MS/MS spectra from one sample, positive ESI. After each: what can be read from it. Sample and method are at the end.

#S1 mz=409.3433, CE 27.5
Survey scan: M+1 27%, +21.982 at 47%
major, over 10%: 126.0553 [C6H8NO2+],143.0818 [C6H11N2O2+]. minor, up to 10%: 57.0708,71.0863,85.1018,95.0861,125.0713 [C6H9N2O+].
Interpretation: C24H45N2O3+; most likely C24H44N2O3 as [M+H]+. No structure assigned. RT 5.2 min.
Structure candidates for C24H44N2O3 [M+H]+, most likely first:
- N-[2-(2,5-dioxopyrrolidin-1-yl)ethyl]octadecanamide, CCCCCCCCCCCCCCCCCC(=O)NCCN1C(=O)CCC1=O 0.49
- not listed 0.51

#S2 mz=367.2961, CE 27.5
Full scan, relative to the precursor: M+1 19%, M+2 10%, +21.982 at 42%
major, over 10%: 126.0554 [C6H8NO2+],143.0819 [C6H11N2O2+]. minor, up to 10%: 57.0708,71.0863,95.0861,96.9639,97.1018,109.1016,125.0713 [C6H9N2O+],164.9207,285.2544.
Interpretation: Composition C21H39N2O3+; not identified further. RT 3.3 min.

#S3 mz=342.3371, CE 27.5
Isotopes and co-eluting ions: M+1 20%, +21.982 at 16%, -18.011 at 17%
major, over 10%: 58.0660 [C3H8N+],76.0765 [C3H10NO+],342.3375 [precursor]. minor, up to 10%: 57.0708,67.0550,71.0863 [C5H11+],80.9485,81.0706,83.0863,85.1019,90.9773,95.0862,96.9646,97.1018,109.1017,123.1172,164.9209,311.2949 [C20H39O2+].
Interpretation: C21H44NO2+; most likely C21H43NO2 as [M+H]+. No structure assigned. Class: Fatty Acyls. RT 5.9 min.
Structure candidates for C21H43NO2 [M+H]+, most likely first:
- N-(2-hydroxypropyl)octadecanamide, CCCCCCCCCCCCCCCCCC(=O)NCC(C)O 0.48
- not listed 0.52

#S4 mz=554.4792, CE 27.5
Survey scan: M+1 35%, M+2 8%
major, over 10%: 102.0919 [C5H12NO+],414.3585 [C24H48NO4+],454.3900 [C27H52NO4+],554.4791 [precursor]. minor, up to 10%: 57.0708 [C4H9+],62.0609,71.0863 [C5H11+],81.0706,84.0815,85.1018,101.0239,123.1172 [C9H15+],128.1074,144.0659,145.0498 [C6H9O4+],184.1700 [C11H22NO+],397.3321 [C24H45O4+].
Interpretation: Composition C33H64NO5+; not identified further. RT 5.8 min.

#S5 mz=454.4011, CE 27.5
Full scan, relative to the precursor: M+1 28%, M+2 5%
major, over 10%: 126.0553 [C6H8NO2+],143.0818 [C6H11N2O2+],409.3431 [C24H45N2O3+]. minor, up to 10%: 125.0713 [C6H9N2O+],311.3141.
Interpretation: C26H52N3O3+ fits the precursor and fragments; [M+H]+ of C26H51N3O3. Structure not assigned. RT 5.2 min.

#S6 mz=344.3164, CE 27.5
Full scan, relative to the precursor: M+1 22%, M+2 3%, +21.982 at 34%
major, over 10%: 88.0763 [C4H10NO+],89.0604,106.0868 [C4H12NO2+],241.2361,282.2795 [C18H36NO+]. minor, up to 10%: 95.0861,96.9629,133.0862,149.1174,177.1125,240.2325,283.2637 [C18H35O2+],344.3168 [precursor].
Interpretation: C20H42NO3+; most likely C20H41NO3 as [M+H]+. No structure assigned. RT 4.0 min.
Structure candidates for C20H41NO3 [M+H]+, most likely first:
- N-[2-(2-hydroxyethoxy)ethyl]hexadecanamide, CCCCCCCCCCCCCCCC(=O)NCCOCCO 0.47
- not listed 0.53

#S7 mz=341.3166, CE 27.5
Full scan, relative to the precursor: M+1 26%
major, over 10%: 85.0767 [C4H9N2+],86.0607 [C4H8NO+],103.0871 [C4H11N2O+],281.2955 [C18H37N2+],282.2796 [C18H36NO+]. minor, up to 10%: 57.0707 [C4H9+],69.0707,71.0864,81.0706 [C6H9+],83.0863,85.1020,89.0604,90.9773,95.0861 [C7H11+],96.9634,109.1018,164.9211,299.3074.
Interpretation: C20H41N2O2+; most likely C20H40N2O2 as [M+H]+. No structure assigned. RT 4.0 min.
Structure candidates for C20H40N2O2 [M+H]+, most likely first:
- CCCCCCCCCCCCCCCC(=O)NCCNC(C)=O (in silico) 0.20
- not listed 0.80

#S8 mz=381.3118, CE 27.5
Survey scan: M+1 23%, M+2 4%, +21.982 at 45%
major, over 10%: 126.0554 [C6H8NO2+],143.0818 [C6H11N2O2+]. minor, up to 10%: 57.0708,71.0863,85.1018,95.0861,125.0713.
Interpretation: Composition C22H41N2O3+; not identified further. RT 4.1 min.

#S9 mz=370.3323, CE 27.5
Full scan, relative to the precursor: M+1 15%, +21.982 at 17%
major, over 10%: 62.0609 [C2H8NO+],310.3109 [C20H40NO+]. minor, up to 10%: 80.9486,86.0607,87.0447 [C4H7O2+],87.9824,104.0711 [C4H10NO2+],107.9672,328.0821,328.3214.
Interpretation: C22H44NO3+; most likely C22H43NO3 as [M+H]+. No structure assigned. RT 5.7 min.
Structure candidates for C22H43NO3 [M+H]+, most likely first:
- 2-(octadecanoylamino)ethyl acetate, CCCCCCCCCCCCCCCCCC(=O)NCCOC(C)=O 0.21
- not listed 0.79

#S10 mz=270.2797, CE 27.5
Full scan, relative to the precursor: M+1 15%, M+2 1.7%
major, over 10%: 270.2795 [precursor]. minor, up to 10%: 57.0707 [C4H9+],67.0550 [C5H7+],71.0863 [C5H11+],80.9485,81.0705 [C6H9+],85.1017 [C6H13+],88.0762 [C4H10NO+],89.0603,95.0861 [C7H11+],96.9645,97.1019 [C7H13+],102.0918 [C5H12NO+],109.1016 [C8H13+],116.1074 [C6H14NO+],135.0031,158.1540 [C9H20NO+],252.2041.
Interpretation: Composition C17H36NO+; not identified further. RT 4.6 min.
Structure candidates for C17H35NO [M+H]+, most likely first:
- Heptadecanamide, CCCCCCCCCCCCCCCCC(N)=O 0.13
- N-Methyl hexadecanamide, CCCCCCCCCCCCCCCC(=O)NC 0.04
- not listed 0.83

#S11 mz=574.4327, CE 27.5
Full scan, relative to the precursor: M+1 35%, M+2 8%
major, over 10%: 57.0708 [C4H9+],83.0498 [C5H7O+],85.0655 [C5H9O+],85.1019 [C6H13+],96.9650,113.0966 [C7H13O+],131.1071 [C7H15O2+],427.3063 [C24H43O6+],455.3378 [C26H47O6+]. minor, up to 10%: 80.9485,90.9772,96.9617,103.0759 [C5H11O2+],107.9674,158.9646,159.0768,164.9210,216.9235,226.9527,315.2173 [C17H31O5+],343.2490 [C19H35O5+],439.8460.
Interpretation: C31H60NO8+; most likely C31H56O8 as [M+NH4]+. No structure assigned. RT 6.3 min.
Structure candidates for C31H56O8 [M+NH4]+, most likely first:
- CCCCCCC(=O)OCC(COC(=O)CCCC)(COC(=O)CCCCCC)COC(=O)CCCCCC (in silico) 0.21
- not listed 0.79

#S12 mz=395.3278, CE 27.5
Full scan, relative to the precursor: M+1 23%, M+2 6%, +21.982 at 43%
major, over 10%: 126.0554 [C6H8NO2+],143.0818 [C6H11N2O2+]. minor, up to 10%: 57.0708,71.0864,85.1019,95.0862,125.0713 [C6H9N2O+],197.2016,377.3535.
Interpretation: Level 4: C23H42N2O3 | [M+H]+. RT 4.6 min.

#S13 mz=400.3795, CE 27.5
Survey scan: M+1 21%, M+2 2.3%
major, over 10%: 311.2949 [C20H39O2+],400.3785 [precursor]. minor, up to 10%: 96.9655.
Interpretation: Composition C24H50NO3+; not identified further. RT 4.2 min.

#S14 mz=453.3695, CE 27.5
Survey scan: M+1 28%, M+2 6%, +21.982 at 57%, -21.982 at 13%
major, over 10%: 310.3109 [C20H40NO+]. minor, up to 10%: 89.0604,95.0862,126.0553 [C6H8NO2+],164.9209,187.1080 [C8H15N2O3+],232.9082,385.1791.
Interpretation: Composition C26H49N2O4+; not identified further. Another ion of the same compound would help confirm this. RT 5.2 min.

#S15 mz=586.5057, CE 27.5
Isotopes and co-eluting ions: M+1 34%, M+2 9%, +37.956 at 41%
major, over 10%: 184.1700 [C11H22NO+],310.3110 [C20H40NO+],446.3851 [C25H52NO5+],486.4166 [C28H56NO5+],586.5054 [precursor]. minor, up to 10%: 54.0463,57.0707,81.0706,83.0862,84.0814 [C5H10N+],85.0656,89.0603,95.0862,123.1172,128.1073,133.0862,144.1023 [C7H14NO2+],159.0768,180.1234 [C7H18NO4+],313.2746 [C19H37O3+],428.3741 [C25H50NO4+],551.5056.
Interpretation: Composition C34H68NO6+; not identified further. RT 4.4 min.

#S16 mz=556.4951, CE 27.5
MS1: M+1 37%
major, over 10%: 184.1700 [C11H22NO+],282.2797 [C18H36NO+],416.3741 [C24H50NO4+],456.4056 [C27H54NO4+],556.4946 [precursor]. minor, up to 10%: 57.0706,80.9484,84.0815,89.0604,90.9770,96.9643,123.1170,133.0863,142.1230 [C8H16NO+],160.1336,177.1122,178.1441 [C8H20NO3+],218.1759,226.9518,398.3635 [C24H48NO3+],438.3944.
Interpretation: Ion formula probably C33H66NO5+. RT 4.2 min.

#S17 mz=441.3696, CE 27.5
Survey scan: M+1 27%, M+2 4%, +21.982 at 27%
major, over 10%: 123.1172 [C9H15+],126.0553 [C6H8NO2+],143.0818 [C6H11N2O2+],157.0975 [C7H13N2O2+],158.0815 [C7H12NO3+],175.1081 [C7H15N2O3+],216.1234 [C10H18NO4+],310.3109 [C20H40NO+]. minor, up to 10%: 57.0707 [C4H9+],71.0863,81.0706 [C6H9+],83.0863,90.9772,95.0862,102.0919 [C5H12NO+],184.1339,202.1080 [C9H16NO4+],220.9351,284.6840,309.3275 [C20H41N2+],334.7280,409.3431 [C24H45N2O3+].
Interpretation: C25H49N2O4+; most likely C25H48N2O4 as [M+H]+. No structure assigned. RT 5.4 min.

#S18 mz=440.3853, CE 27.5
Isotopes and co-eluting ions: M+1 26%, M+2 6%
major, over 10%: 126.0554 [C6H8NO2+],143.0819 [C6H11N2O2+]. minor, up to 10%: 125.0713,409.3433 [C24H45N2O3+].
Interpretation: Formula C25H49N3O3 ([M+H]+), rings plus double bonds: 3. No structure assigned. RT 5.2 min.

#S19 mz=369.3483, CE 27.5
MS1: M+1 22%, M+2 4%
major, over 10%: 85.0767 [C4H9N2+],86.0607 [C4H8NO+],103.0872 [C4H11N2O+],164.9208,309.3268 [C20H41N2+],310.3109 [C20H40NO+],327.0785. minor, up to 10%: 80.9486,232.9083,324.3265.
Interpretation: C22H45N2O2+; most likely C22H44N2O2 as [M+H]+. No structure assigned. RT 5.4 min.
Structure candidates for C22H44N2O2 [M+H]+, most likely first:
- CCCCCCCCCCCCCCCCCC(=O)NCCNC(C)=O (in silico) 0.17
- not listed 0.83

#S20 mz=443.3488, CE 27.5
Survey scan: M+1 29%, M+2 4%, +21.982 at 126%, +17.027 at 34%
major, over 10%: 72.0452 [C3H6NO+],159.0767 [C6H11N2O3+]. minor, up to 10%: 71.0863,141.0661 [C6H9N2O2+],177.0873,310.3109.
Interpretation: Best formula C24H46N2O5 as [M+H]+; not identified further. RT 5.7 min.

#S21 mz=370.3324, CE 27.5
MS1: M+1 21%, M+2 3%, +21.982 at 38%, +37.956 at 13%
major, over 10%: 86.0607 [C4H8NO+],104.0712 [C4H10NO2+],328.0817. minor, up to 10%: 62.0609 [C2H8NO+],80.9485,90.9773,96.9644,107.9673,164.9211,327.0787.
Interpretation: C22H44NO3+; most likely C22H43NO3 as [M+H]+. No structure assigned. RT 6.2 min.
Structure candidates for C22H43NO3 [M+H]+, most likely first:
- N-Stearoyl GABA, CCCCCCCCCCCCCCCCCC(=O)NCCCC(=O)O 0.24
- not listed 0.76

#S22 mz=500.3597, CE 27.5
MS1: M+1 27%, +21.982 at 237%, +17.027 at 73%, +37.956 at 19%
major, over 10%: 83.0499 [C5H7O+],101.0603 [C5H9O2+],126.0554 [C6H8NO2+],357.3005 [C21H41O4+],482.3488 [C27H48NO6+]. minor, up to 10%: 57.0708 [C4H9+],71.0499 [C4H7O+],71.0863 [C5H11+],81.0706 [C6H9+],83.0862,85.1019,95.0862 [C7H11+],96.9649,109.1017,123.1173,144.0661 [C6H10NO3+],156.0658,164.9211,262.1291 [C11H20NO6+],306.8533,309.2794,357.1479.
Interpretation: C27H50NO7+ fits the precursor and fragments; [M+H]+ of C27H49NO7. Structure not assigned. RT 4.3 min.

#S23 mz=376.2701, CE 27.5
major, over 10%: 109.1017 [C8H13+],135.1171 [C10H15+],159.0655 [C7H11O4+],164.9210,299.2223 [C17H31O4+]. minor, up to 10%: 57.0344 [C3H5O+],57.0708 [C4H9+],61.0292 [C2H5O2+],71.0863 [C5H11+],83.0862 [C6H11+],85.1019 [C6H13+],95.0863 [C7H11+],96.9650,102.0919,117.0552 [C5H9O3+],123.1173,151.0969 [C6H15O4+],153.1281,183.1748 [C12H23O+],191.1799,201.1859 [C12H25O2+],222.8797.
Interpretation: C19H38NO6+; most likely C19H34O6 as [M+NH4]+. No structure assigned. RT 3.4 min.

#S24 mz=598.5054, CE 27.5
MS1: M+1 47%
major, over 10%: 62.0609 [C2H8NO+],102.0919 [C5H12NO+],123.1173 [C9H15+],145.0499 [C6H9O4+],397.3318 [C24H45O4+],458.3846 [C26H52NO5+],498.4161 [C29H56NO5+],598.5052 [precursor]. minor, up to 10%: 57.0707 [C4H9+],71.0863,81.0705,84.0814,85.1018,88.0764,89.0604,96.9641,128.1075,133.0861,135.1171,164.9209,184.1700 [C11H22NO+],498.3792.
Interpretation: Ion formula probably C35H68NO6+. RT 5.5 min.

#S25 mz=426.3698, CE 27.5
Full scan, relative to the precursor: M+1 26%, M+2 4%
major, over 10%: 126.0554 [C6H8NO2+],143.0818 [C6H11N2O2+],381.3118 [C22H41N2O3+]. minor, up to 10%: 125.0713 [C6H9N2O+],283.2831.
Interpretation: C24H48N3O3+ fits the precursor and fragments; [M+H]+ of C24H47N3O3. Structure not assigned. RT 3.9 min.

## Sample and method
Species: Homo sapiens
Acquired on: Thermo Q Exactive Orbitrap
Preparation in this study: Three-phase extraction (Hex:EtAc:ACN:water) with SPLASH internal standards; hexane and ACN phases analysed separately; reversed-phase Accucore C18 LC, Q Exactive Orbitrap, positive mode, dd-MS2.
Clinical group: healthy
Material: adipose tissue
Extract: acetonitrile phase (polar lipids)
Run details: extraction phase: ACN; chromatography: Reversed phase; Thermo Accucore C18 (150 x 2.1mm,2.6um)
Data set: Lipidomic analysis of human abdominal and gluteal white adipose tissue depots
